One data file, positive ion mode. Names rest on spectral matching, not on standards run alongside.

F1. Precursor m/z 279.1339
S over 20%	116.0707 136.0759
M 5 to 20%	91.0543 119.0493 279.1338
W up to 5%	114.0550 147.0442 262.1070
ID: C14H18N2O4, seen as [M+H]+. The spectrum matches tyrosyl-proline, NC(Cc1ccc(O)cc1)C(=O)N1CCCC1C(=O)O (MSI level 2). Compound class: Carboxylic acids and derivatives. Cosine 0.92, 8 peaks. Retention time: 0.8 min.

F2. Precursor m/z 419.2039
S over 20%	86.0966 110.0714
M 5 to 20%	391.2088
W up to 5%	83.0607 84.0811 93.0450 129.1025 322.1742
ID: Ion formula C19H27N6O5+; adduct and structure open. This ion alone may not settle the call. (p = 0.93). Retention time: 0.7 min.

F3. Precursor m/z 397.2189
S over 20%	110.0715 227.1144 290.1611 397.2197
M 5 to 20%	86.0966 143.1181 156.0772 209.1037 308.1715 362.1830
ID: Peaks explained: 227.1144 C9H15N4O3+, 110.0715 C5H8N3+. C17H29N6O5+; most likely C17H28N6O5 as [M+H]+. No structure assigned. Likely class: Polypeptides. (p = 1.00). Retention time: 0.8 min.
Candidates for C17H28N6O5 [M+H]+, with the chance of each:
  CC(C)CC(NC(=O)CN)C(=O)NC(Cc1cnc[nH]1)C(=O)NC(C)C(=O)O (in silico), p=0.12
  CCC(C)C(NC(=O)CN)C(=O)NC(Cc1cnc[nH]1)C(=O)NC(C)C(=O)O (in silico), p=0.10
  none of these, p=0.78

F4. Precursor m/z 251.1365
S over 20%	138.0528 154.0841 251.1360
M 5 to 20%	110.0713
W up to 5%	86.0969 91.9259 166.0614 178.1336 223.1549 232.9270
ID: Main product ions: 154.0841 C6H13NNaO2+, 138.0528 C5H9NNaO2+, 86.0969 C5H12N+. C11H20N2NaO3+; most likely C11H20N2O3 as [M+Na]+. No structure assigned. Likely class: Carboxylic acids and derivatives. (p = 0.98). Retention time: 0.8 min.
Candidates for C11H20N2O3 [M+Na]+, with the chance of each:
  Leucylproline, CC(C)CC(N)C(=O)N1CCCC1C(=O)O, p=0.20
  H-Ile-Pro-OH, CCC(C)C(N)C(=O)N1CCCC1C(=O)O, p=0.13
  Pro-ile, CCC(C)C(NC(=O)C1CCCN1)C(=O)O, p=0.05
  none of these, p=0.62

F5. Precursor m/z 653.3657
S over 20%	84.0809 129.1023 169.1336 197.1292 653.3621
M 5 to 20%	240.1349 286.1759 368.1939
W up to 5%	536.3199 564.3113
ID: Not annotated. Retention time: 0.8 min.

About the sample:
Sample origin: Bacillus subtilis
Acquired on: Q Exactive
Genotype: surfactin (srf) cluster knockout
Project: IIN - Bacillus subtilis delta-SRF
